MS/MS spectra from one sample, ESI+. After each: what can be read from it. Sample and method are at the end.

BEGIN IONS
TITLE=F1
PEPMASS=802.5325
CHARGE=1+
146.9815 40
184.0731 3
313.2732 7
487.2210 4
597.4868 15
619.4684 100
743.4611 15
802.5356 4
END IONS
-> C44H78NNaO8P+; most likely C44H78NO8P as [M+Na]+. No structure assigned. Likely class: Glycerophospholipids. RT = 1034 s.
Assigned peaks: m/z 802.5356 C44H78NNaO8P+ (precursor); m/z 743.4611 C41H69NaO8P+; m/z 597.4868 C39H65O4+; m/z 487.2210 C25H37NaO6P+; m/z 313.2732 C19H37O3+; m/z 146.9815 C2H5NaO4P+

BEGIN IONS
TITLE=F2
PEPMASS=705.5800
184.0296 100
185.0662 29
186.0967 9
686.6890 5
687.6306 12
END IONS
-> Not annotated. RT = 1086 s

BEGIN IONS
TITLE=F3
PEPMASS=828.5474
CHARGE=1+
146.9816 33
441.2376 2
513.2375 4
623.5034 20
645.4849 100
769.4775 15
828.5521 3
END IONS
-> C46H80NNaO8P+; most likely C46H80NO8P as [M+Na]+. No structure assigned. Likely class: Glycerophospholipids. RT = 1084 s.
Assigned peaks: m/z 828.5521 C46H80NNaO8P+ (precursor); m/z 769.4775 C43H71NaO8P+; m/z 623.5034 C41H67O4+; m/z 513.2375 C27H39NaO6P+; m/z 146.9816 C2H5NaO4P+

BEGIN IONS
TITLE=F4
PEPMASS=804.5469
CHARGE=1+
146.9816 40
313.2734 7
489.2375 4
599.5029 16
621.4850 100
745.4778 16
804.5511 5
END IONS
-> C44H80NNaO8P+; most likely C44H80NO8P as [M+Na]+. No structure assigned. Likely class: Glycerophospholipids. RT = 1120 s.
Assigned peaks: m/z 804.5511 C44H80NNaO8P+ (precursor); m/z 745.4778 C41H71NaO8P+; m/z 599.5029 C39H67O4+; m/z 489.2375 C25H39NaO6P+; m/z 313.2734 C19H37O3+; m/z 146.9816 C2H5NaO4P+

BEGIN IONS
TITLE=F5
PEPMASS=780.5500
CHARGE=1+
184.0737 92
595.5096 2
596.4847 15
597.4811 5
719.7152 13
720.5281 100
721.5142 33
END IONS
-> Level 3: PC 36:5 | C44H78NO8P | [M+H]+. RT = 1049 s.
Assigned peaks: m/z 721.5142 C42H74O7P+; m/z 184.0737 C5H15NO4P+

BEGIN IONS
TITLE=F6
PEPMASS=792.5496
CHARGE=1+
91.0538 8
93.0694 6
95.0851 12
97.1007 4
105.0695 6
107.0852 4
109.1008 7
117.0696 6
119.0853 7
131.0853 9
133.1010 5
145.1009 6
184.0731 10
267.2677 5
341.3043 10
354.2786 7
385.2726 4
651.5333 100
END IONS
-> The ion is C45H79NO8P+. Likely class: Glycerophospholipids. RT = 1229 s.
Assigned peaks: m/z 651.5333 C43H71O4+; m/z 385.2726 C25H37O3+; m/z 354.2786 C24H36NO+; m/z 341.3043 C21H41O3+; m/z 267.2677 C18H35O+; m/z 184.0731 C5H15NO4P+; m/z 145.1009 C11H13+; m/z 133.1010 C10H13+; m/z 131.0853 C10H11+; m/z 119.0853 C9H11+; m/z 117.0696 C9H9+; m/z 109.1008 C8H13+; m/z 107.0852 C8H11+; m/z 105.0695 C8H9+; m/z 97.1007 C7H13+; m/z 95.0851 C7H11+; m/z 93.0694 C7H9+; m/z 91.0538 C7H7+

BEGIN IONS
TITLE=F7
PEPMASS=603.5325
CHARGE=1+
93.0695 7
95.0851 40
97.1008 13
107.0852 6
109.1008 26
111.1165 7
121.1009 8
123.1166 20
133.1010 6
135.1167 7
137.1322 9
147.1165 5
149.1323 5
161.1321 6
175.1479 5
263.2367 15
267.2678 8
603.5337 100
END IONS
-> The ion is C39H71O4+. Likely class: Glycerolipids. RT = 1268 s.
Assigned peaks: m/z 603.5337 C39H71O4+ (precursor); m/z 267.2678 C18H35O+; m/z 263.2367 C18H31O+; m/z 175.1479 C13H19+; m/z 161.1321 C12H17+; m/z 149.1323 C11H17+; m/z 147.1165 C11H15+; m/z 137.1322 C10H17+; m/z 135.1167 C10H15+; m/z 133.1010 C10H13+; m/z 123.1166 C9H15+; m/z 121.1009 C9H13+; m/z 111.1165 C8H15+; m/z 109.1008 C8H13+; m/z 107.0852 C8H11+; m/z 97.1008 C7H13+; m/z 95.0851 C7H11+; m/z 93.0695 C7H9+

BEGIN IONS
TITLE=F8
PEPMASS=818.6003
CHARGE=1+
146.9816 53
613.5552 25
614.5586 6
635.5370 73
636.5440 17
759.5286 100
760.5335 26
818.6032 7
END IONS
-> C46H86NNaO7P+; most likely C46H86NO7P as [M+Na]+. No structure assigned. Likely class: Glycerophospholipids. RT = 1296 s.
Assigned peaks: m/z 818.6032 C46H86NNaO7P+ (precursor); m/z 759.5286 C43H77NaO7P+; m/z 613.5552 C41H73O3+; m/z 146.9816 C2H5NaO4P+

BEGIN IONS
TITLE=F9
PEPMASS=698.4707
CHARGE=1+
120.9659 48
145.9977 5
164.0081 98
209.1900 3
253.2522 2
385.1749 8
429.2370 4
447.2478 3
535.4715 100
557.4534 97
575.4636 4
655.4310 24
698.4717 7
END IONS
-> C36H70NNaO8P+; most likely C36H70NO8P as [M+Na]+. No structure assigned. Likely class: Glycerophospholipids. RT = 1076 s.
Assigned peaks: m/z 698.4717 C36H70NNaO8P+ (precursor); m/z 655.4310 C34H65NaO8P+; m/z 557.4534 C34H62NaO4+; m/z 535.4715 C34H63O4+; m/z 385.1749 C17H31NaO6P+; m/z 164.0081 C2H8NNaO4P+; m/z 145.9977 C2H6NNaO3P+

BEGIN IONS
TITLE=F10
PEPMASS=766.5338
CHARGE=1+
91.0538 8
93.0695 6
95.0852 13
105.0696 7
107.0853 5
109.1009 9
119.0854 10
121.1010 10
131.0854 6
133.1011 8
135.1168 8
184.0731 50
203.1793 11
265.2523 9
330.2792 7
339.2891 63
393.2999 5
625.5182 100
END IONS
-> The ion is C43H77NO8P+. Likely class: Glycerophospholipids. RT = 1151 s.
Assigned peaks: m/z 625.5182 C41H69O4+; m/z 393.2999 C24H41O4+; m/z 339.2891 C21H39O3+; m/z 330.2792 C22H36NO+; m/z 265.2523 C18H33O+; m/z 203.1793 C15H23+; m/z 184.0731 C5H15NO4P+; m/z 135.1168 C10H15+; m/z 133.1011 C10H13+; m/z 131.0854 C10H11+; m/z 121.1010 C9H13+; m/z 119.0854 C9H11+; m/z 109.1009 C8H13+; m/z 107.0853 C8H11+; m/z 105.0696 C8H9+; m/z 95.0852 C7H11+; m/z 93.0695 C7H9+; m/z 91.0538 C7H7+

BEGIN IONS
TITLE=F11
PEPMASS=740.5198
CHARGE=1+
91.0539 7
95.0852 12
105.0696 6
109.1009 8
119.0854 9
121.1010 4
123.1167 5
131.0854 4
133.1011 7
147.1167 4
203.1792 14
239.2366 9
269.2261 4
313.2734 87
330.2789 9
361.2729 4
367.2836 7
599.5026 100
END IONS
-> Lipid: PE 36:4 (C41H74NO8P, [M+H]+). RT = 1141 s.
Assigned peaks: m/z 599.5026 C39H67O4+; m/z 367.2836 C22H39O4+; m/z 330.2789 C22H36NO+; m/z 313.2734 C19H37O3+; m/z 269.2261 C20H29+; m/z 239.2366 C16H31O+; m/z 203.1792 C15H23+; m/z 133.1011 C10H13+; m/z 131.0854 C10H11+; m/z 123.1167 C9H15+; m/z 119.0854 C9H11+; m/z 109.1009 C8H13+; m/z 105.0696 C8H9+; m/z 95.0852 C7H11+; m/z 91.0539 C7H7+

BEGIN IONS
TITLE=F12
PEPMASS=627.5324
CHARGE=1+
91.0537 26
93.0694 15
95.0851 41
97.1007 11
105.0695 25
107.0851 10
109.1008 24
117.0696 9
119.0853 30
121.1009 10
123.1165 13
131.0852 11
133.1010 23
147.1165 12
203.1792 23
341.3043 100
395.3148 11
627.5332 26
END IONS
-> C41H71O4+; most likely C41H72O5 as [M+H-H2O]+. No structure assigned. Likely class: Glycerolipids. RT = 1256 s.
Assigned peaks: m/z 627.5332 C41H71O4+ (precursor); m/z 395.3148 C24H43O4+; m/z 341.3043 C21H41O3+; m/z 203.1792 C15H23+; m/z 147.1165 C11H15+; m/z 133.1010 C10H13+; m/z 131.0852 C10H11+; m/z 123.1165 C9H15+; m/z 121.1009 C9H13+; m/z 119.0853 C9H11+; m/z 117.0696 C9H9+; m/z 109.1008 C8H13+; m/z 107.0851 C8H11+; m/z 105.0695 C8H9+; m/z 97.1007 C7H13+; m/z 95.0851 C7H11+; m/z 93.0694 C7H9+; m/z 91.0537 C7H7+

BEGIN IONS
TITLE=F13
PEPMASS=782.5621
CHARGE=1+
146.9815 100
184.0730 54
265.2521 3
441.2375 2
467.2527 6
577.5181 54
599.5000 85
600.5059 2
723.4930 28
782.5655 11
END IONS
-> [M+Na]+ of PC 34:1, C42H82NO8P. RT = 1225 s.
Assigned peaks: m/z 782.5655 C42H82NNaO8P+ (precursor); m/z 723.4930 C39H73NaO8P+; m/z 577.5181 C37H69O4+; m/z 467.2527 C23H41NaO6P+; m/z 146.9815 C2H5NaO4P+

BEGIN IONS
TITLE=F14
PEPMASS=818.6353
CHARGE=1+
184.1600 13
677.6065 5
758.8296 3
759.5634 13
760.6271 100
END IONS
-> Unknown. RT = 1213 s

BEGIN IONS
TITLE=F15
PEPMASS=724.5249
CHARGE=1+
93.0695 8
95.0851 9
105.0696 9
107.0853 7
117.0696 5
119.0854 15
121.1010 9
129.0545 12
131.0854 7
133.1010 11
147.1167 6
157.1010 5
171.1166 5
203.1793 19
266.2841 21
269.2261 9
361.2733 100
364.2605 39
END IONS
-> The ion is C41H75NO7P+. Likely class: Glycerophospholipids. RT = 1201 s.
Assigned peaks: m/z 364.2605 C18H39NO4P+; m/z 361.2733 C23H37O3+; m/z 269.2261 C20H29+; m/z 266.2841 C18H36N+; m/z 203.1793 C15H23+; m/z 171.1166 C13H15+; m/z 157.1010 C12H13+; m/z 147.1167 C11H15+; m/z 133.1010 C10H13+; m/z 131.0854 C10H11+; m/z 129.0545 C6H9O3+; m/z 121.1010 C9H13+; m/z 119.0854 C9H11+; m/z 117.0696 C9H9+; m/z 107.0853 C8H11+; m/z 105.0696 C8H9+; m/z 95.0851 C7H11+; m/z 93.0695 C7H9+

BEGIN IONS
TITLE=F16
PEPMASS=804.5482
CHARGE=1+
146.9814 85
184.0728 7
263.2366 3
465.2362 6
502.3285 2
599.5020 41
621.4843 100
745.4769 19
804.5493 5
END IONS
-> C44H80NNaO8P+; most likely C44H80NO8P as [M+Na]+. No structure assigned. Likely class: Glycerophospholipids. RT = 1055 s.
Assigned peaks: m/z 804.5493 C44H80NNaO8P+ (precursor); m/z 745.4769 C41H71NaO8P+; m/z 465.2362 C23H39NaO6P+; m/z 146.9814 C2H5NaO4P+

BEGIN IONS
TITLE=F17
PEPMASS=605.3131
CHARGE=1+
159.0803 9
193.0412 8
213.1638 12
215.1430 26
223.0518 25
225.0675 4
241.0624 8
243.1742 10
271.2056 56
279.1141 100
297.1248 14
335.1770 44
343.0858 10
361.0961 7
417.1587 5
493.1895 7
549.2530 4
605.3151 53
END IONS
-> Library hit: Bis (2,4-di-tert-butylphenyl) pentaerythritol diphosphite; C33H50O6P2; [M+H]+; CC(C)(C)c1cc(C(C)(C)C)ccc1OP1OCC2(COP(Oc3ccc(C(C)(C)C)cc3C(C)(C)C)OC2)CO1. A positional isomer or stereoisomer could give the same spectrum. RT = 1208 s.
Assigned peaks: m/z 605.3151 C33H51O6P2+ (precursor); m/z 335.1770 C19H28O3P+; m/z 279.1141 C15H20O3P+; m/z 271.2056 C19H27O+; m/z 243.1742 C17H23O+; m/z 223.0518 C11H12O3P+; m/z 215.1430 C15H19O+; m/z 213.1638 C16H21+; m/z 159.0803 C11H11O+

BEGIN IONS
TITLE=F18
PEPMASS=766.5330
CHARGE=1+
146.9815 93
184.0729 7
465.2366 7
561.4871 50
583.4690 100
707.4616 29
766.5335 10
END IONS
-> C41H78NNaO8P+; most likely C41H78NO8P as [M+Na]+. No structure assigned. Likely class: Glycerophospholipids. RT = 1068 s.
Assigned peaks: m/z 766.5335 C41H78NNaO8P+ (precursor); m/z 707.4616 C38H69NaO8P+; m/z 561.4871 C36H65O4+; m/z 465.2366 C23H39NaO6P+; m/z 146.9815 C2H5NaO4P+

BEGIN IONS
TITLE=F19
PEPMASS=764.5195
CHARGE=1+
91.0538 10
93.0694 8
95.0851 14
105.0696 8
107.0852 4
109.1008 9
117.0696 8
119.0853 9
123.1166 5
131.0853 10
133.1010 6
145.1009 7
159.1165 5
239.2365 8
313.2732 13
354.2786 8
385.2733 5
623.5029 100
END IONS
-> Fragments are those of a phosphatidylethanolamine. Mass fits PE 38:6, C43H74NO8P, as [M+H]+. Sum composition; the individual chains are not resolved. RT = 1112 s.
Assigned peaks: m/z 623.5029 C41H67O4+; m/z 385.2733 C25H37O3+; m/z 354.2786 C24H36NO+; m/z 313.2732 C19H37O3+; m/z 239.2365 C16H31O+; m/z 159.1165 C12H15+; m/z 145.1009 C11H13+; m/z 133.1010 C10H13+; m/z 131.0853 C10H11+; m/z 123.1166 C9H15+; m/z 119.0853 C9H11+; m/z 117.0696 C9H9+; m/z 109.1008 C8H13+; m/z 107.0852 C8H11+; m/z 105.0696 C8H9+; m/z 95.0851 C7H11+; m/z 93.0694 C7H9+; m/z 91.0538 C7H7+

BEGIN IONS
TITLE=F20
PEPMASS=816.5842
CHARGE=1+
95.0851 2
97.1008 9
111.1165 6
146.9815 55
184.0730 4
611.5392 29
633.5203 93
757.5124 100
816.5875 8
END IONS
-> C46H84NNaO7P+; most likely C46H84NO7P as [M+Na]+. No structure assigned. Likely class: Glycerophospholipids. RT = 1199 s.
Assigned peaks: m/z 816.5875 C46H84NNaO7P+ (precursor); m/z 757.5124 C43H75NaO7P+; m/z 611.5392 C41H71O3+; m/z 146.9815 C2H5NaO4P+; m/z 111.1165 C8H15+; m/z 97.1008 C7H13+

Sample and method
Species: Homo sapiens
Mass spectrometer: LTQ Velos ETD
Study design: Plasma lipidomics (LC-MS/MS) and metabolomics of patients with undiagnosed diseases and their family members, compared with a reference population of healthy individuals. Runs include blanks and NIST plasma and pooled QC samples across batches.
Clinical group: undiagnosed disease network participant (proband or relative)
Material: blood plasma
Method: LC-MS/MS lipidomics, positive mode
Project: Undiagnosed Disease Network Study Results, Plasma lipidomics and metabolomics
